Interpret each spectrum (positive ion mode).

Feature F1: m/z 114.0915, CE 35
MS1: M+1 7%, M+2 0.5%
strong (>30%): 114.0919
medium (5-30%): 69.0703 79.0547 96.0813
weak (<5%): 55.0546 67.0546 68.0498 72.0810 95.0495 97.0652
Ion formula C6H12NO+; adduct and structure open. Confidence 1.00. Eluted at 9.0 min.
Assigned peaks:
- 55.0546 C4H7+
- 67.0546 C5H7+
- 68.0498 C4H6N+
- 69.0703 C5H9+
- 72.0810 C4H10N+
- 79.0547 C6H7+
- 96.0813 C6H10N+
- 97.0652 C6H9O+
- 114.0919 C6H12NO+ precursor

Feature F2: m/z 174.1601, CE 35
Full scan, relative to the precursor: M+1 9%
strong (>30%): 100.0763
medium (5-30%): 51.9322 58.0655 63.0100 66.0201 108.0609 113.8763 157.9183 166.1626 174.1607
C8H20N3O+; most likely C8H19N3O as [M+H]+. No structure assigned. Class: Carboxylic acids and derivatives. Confidence 0.94. Eluted at 9.0 min.
Assigned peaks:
- 58.0655 C3H8N+
- 100.0763 C5H10NO+
- 174.1607 C8H20N3O+ precursor

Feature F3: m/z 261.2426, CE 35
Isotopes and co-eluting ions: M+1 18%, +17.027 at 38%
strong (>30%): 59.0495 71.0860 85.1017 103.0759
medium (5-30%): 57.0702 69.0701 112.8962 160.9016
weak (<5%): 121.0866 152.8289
C15H33O3+; most likely C15H32O3 as [M+H]+. No structure assigned. Class: Organooxygen compounds. Confidence 0.97. Eluted at 9.0 min.
Assigned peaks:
- 57.0702 C4H9+
- 59.0495 C3H7O+
- 69.0701 C5H9+
- 71.0860 C5H11+
- 85.1017 C6H13+
- 103.0759 C5H11O2+
- 121.0866 C5H13O3+
Ranked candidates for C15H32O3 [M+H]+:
- 1-[2-(2-methoxyethoxy)ethoxy]decane, CCCCCCCCCCOCCOCCOC (0.45)
- not listed (0.55)

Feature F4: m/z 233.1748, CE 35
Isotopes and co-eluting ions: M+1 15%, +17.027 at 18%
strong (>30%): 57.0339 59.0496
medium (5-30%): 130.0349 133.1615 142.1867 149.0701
Ion formula C12H25O4+; adduct and structure open. Confidence 0.98. Eluted at 9.0 min.
Assigned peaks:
- 57.0339 C3H5O+
- 59.0496 C3H7O+

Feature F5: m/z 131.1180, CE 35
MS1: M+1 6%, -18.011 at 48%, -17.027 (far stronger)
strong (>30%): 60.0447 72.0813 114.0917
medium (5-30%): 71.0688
C6H15N2O+; most likely C6H14N2O as [M+H]+. No structure assigned. Class: Carboximidic acids and derivatives. Confidence 0.98. Eluted at 9.0 min.
Assigned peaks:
- 60.0447 C2H6NO+
- 72.0813 C4H10N+
- 114.0917 C6H12NO+
Ranked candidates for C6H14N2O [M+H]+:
- N-acetylputrescine, CC(=O)NCCCCN (0.49)
- not listed (0.51)

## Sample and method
Source: Vibrio cholerae
Acquired on: Thermo Fusion Orbitrap
Material: bacterial cells
Strain: N16961 background
Method: hilic pos
Sample: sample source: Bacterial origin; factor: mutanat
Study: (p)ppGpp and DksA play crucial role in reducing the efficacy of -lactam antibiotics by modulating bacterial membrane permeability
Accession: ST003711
